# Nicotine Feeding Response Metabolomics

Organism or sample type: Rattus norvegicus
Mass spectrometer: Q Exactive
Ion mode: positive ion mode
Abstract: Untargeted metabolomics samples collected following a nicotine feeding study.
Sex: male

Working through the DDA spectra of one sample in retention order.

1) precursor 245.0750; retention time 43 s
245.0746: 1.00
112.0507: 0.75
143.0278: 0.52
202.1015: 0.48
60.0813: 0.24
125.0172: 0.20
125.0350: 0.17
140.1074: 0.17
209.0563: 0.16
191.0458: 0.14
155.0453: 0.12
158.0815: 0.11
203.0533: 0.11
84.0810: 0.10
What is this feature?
Composition C7H14N2NaO6+; not identified further. Likely class: Organooxygen compounds. Another ion of the same compound would help confirm this. (p = 0.94).
Peaks: m/z 245.0746 C7H14N2NaO6+ (precursor); m/z 203.0533 C6H12NaO6+ (loss of CH2N2); m/z 158.0815 C7H12NO3+ (loss of H2NNaO3); m/z 155.0453 C6H7N2O3+ (loss of CH7NaO3); m/z 125.0350 C5H5N2O2+ (loss of C2H9NaO4); m/z 84.0810 C5H10N+ (loss of C2H4NNaO6); m/z 60.0813 C3H10N+ (loss of C4H4NNaO6)

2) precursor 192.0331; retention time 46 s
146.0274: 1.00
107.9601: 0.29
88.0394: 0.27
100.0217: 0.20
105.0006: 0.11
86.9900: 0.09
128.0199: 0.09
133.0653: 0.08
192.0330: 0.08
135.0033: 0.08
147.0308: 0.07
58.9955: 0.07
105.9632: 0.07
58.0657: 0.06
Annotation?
Likely formula C6H9NO4S ([M+H]+, ion C6H10NO4S+). Likely class: Carboxylic acids and derivatives. (p = 0.97).
Candidates for C6H9NO4S [M+H]+, with the chance of each: 2-methyl-1,3-thiazolidine-2,4-dicarboxylic acid, CC1(C(=O)O)NC(C(=O)O)CS1 (49%); 2-(carboxymethyl)-1,3-thiazolidine-4-carboxylic acid, O=C(O)CC1NC(C(=O)O)CS1 (10%); 2-methyl-1,3-thiazolidine-2,5-dicarboxylic acid, CC1(C(=O)O)NCC(C(=O)O)S1 (5%); thiomorpholine-2,5-dicarboxylic acid, O=C(O)C1CSC(C(=O)O)CN1 (5%); something else (31%)
Peaks: m/z 192.0330 C6H10NO4S+ (precursor); m/z 146.0274 C5H8NO2S+ (loss of CH2O2); m/z 105.0006 C3H5O2S+ (loss of C3H5NO2); m/z 100.0217 C4H6NS+ (loss of C2H4O4); m/z 88.0394 C3H6NO2+ (loss of C3H4O2S); m/z 86.9900 C3H3OS+ (loss of C3H7NO3); m/z 58.9955 C2H3S+ (loss of C4H7NO4); m/z 58.0657 C3H8N+ (loss of C3H2O4S)

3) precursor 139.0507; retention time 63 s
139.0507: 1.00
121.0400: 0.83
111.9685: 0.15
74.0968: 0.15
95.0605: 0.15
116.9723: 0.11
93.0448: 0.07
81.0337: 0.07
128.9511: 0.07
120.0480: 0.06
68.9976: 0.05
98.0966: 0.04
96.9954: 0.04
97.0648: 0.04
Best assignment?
Likely formula C6H6N2O2 ([M+H]+, ion C6H7N2O2+). (p = 0.95).
Candidates for C6H6N2O2 [M+H]+, with the chance of each: Urocanic acid, O=C(O)C=Cc1cnc[nH]1 (27%); 2-methanimidoyl-1H-pyrrole-3-carboxylic acid, N=Cc1[nH]ccc1C(=O)O (4%); something else (69%)
Peaks: m/z 139.0507 C6H7N2O2+ (precursor); m/z 121.0400 C6H5N2O+ (loss of H2O); m/z 95.0605 C5H7N2+ (loss of CO2); m/z 93.0448 C5H5N2+ (loss of CH2O2); m/z 81.0337 C5H5O+ (loss of CH2N2O); m/z 68.9976 C3HO2+ (loss of C3H6N2)

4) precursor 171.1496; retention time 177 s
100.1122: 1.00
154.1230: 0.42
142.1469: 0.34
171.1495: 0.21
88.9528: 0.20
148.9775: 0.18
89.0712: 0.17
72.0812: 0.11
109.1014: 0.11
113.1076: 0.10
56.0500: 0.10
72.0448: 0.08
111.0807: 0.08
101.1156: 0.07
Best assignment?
Likely formula C9H18N2O ([M+H]+, ion C9H19N2O+). (p = 0.78).
Peaks: m/z 171.1495 C9H19N2O+ (precursor); m/z 154.1230 C9H16NO+ (loss of NH3); m/z 113.1076 C6H13N2+ (loss of C3H6O); m/z 111.0807 C7H11O+ (loss of C2H8N2); m/z 109.1014 C8H13+ (loss of CH6N2O); m/z 100.1122 C6H14N+ (loss of C3H5NO); m/z 89.0712 C3H9N2O+ (loss of C6H10); m/z 72.0812 C4H10N+ (loss of C5H9NO); m/z 72.0448 C3H6NO+ (loss of C6H13N); m/z 56.0500 C3H6N+ (loss of C6H13NO)

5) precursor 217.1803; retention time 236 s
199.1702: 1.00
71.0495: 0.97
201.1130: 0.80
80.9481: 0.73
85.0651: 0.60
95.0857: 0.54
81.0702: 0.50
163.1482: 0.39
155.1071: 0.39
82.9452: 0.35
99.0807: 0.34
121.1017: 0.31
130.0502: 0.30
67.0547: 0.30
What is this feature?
Likely formula C12H24O3 ([M+H]+, ion C12H25O3+). (p = 0.92).
Peaks: m/z 199.1702 C12H23O2+ (loss of H2O); m/z 163.1482 C12H19+ (loss of 3 H2O); m/z 155.1071 C9H15O2+ (loss of C3H10O); m/z 121.1017 C9H13+ (loss of C3H12O3); m/z 99.0807 C6H11O+ (loss of C6H14O2); m/z 95.0857 C7H11+ (loss of C5H14O3); m/z 85.0651 C5H9O+ (loss of C7H16O2); m/z 81.0702 C6H9+ (loss of C6H16O3); m/z 71.0495 C4H7O+ (loss of C8H18O2); m/z 67.0547 C5H7+ (loss of C7H18O3)

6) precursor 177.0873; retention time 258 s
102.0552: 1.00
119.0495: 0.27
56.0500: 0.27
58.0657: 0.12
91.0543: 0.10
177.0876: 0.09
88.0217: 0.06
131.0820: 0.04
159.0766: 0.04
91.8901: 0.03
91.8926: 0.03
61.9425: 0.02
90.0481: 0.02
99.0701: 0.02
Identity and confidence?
Composition C6H13N2O4+; not identified further. Another ion of the same compound would help confirm this. (p = 0.93).
Peaks: m/z 177.0876 C6H13N2O4+ (precursor); m/z 131.0820 C5H11N2O2+ (loss of CH2O2); m/z 102.0552 C4H8NO2+ (loss of C2H5NO2); m/z 58.0657 C3H8N+ (loss of C3H5NO4); m/z 56.0500 C3H6N+ (loss of C3H7NO4)

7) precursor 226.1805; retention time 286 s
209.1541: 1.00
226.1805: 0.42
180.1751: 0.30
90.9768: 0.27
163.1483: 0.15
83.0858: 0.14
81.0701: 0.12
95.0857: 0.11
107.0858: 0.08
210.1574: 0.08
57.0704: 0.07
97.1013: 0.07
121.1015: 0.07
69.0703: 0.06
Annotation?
Composition C13H24NO2+; not identified further. (p = 1.00).
Peaks: m/z 226.1805 C13H24NO2+ (precursor); m/z 209.1541 C13H21O2+ (loss of NH3); m/z 180.1751 C12H22N+ (loss of CH2O2); m/z 163.1483 C12H19+ (loss of CH5NO2); m/z 121.1015 C9H13+ (loss of C4H11NO2); m/z 107.0858 C8H11+ (loss of C5H13NO2); m/z 97.1013 C7H13+ (loss of C6H11NO2); m/z 95.0857 C7H11+ (loss of C6H13NO2); m/z 83.0858 C6H11+ (loss of C7H13NO2); m/z 81.0701 C6H9+ (loss of C7H15NO2); m/z 69.0703 C5H9+ (loss of C8H15NO2); m/z 57.0704 C4H9+ (loss of C9H15NO2)

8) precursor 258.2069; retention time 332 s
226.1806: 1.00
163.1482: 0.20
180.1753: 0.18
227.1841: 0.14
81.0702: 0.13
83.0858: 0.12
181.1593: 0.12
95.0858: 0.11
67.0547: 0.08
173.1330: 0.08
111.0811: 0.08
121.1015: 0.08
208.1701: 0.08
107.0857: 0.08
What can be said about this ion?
Likely formula C14H27NO3 ([M+H]+, ion C14H28NO3+). Likely class: Fatty Acyls. (p = 0.95).
Candidates for C14H27NO3 [M+H]+, with the chance of each: COC(=O)CCCCCCCCCCCC(N)=O (in silico) (9%); 14-amino-14-oxotetradecanoic acid, NC(=O)CCCCCCCCCCCCC(=O)O (in silico) (3%); something else (88%)
Peaks: m/z 226.1806 C13H24NO2+ (loss of CH4O); m/z 208.1701 C13H22NO+ (loss of CH6O2); m/z 181.1593 C12H21O+ (loss of C2H7NO2); m/z 180.1753 C12H22N+ (loss of C2H6O3); m/z 173.1330 C13H17+ (loss of CH11NO3); m/z 163.1482 C12H19+ (loss of C2H9NO3); m/z 121.1015 C9H13+ (loss of C5H15NO3); m/z 111.0811 C7H11O+ (loss of C7H17NO2); m/z 107.0857 C8H11+ (loss of C6H17NO3); m/z 95.0858 C7H11+ (loss of C7H17NO3); m/z 83.0858 C6H11+ (loss of C8H17NO3); m/z 81.0702 C6H9+ (loss of C8H19NO3); m/z 67.0547 C5H7+ (loss of C9H21NO3)
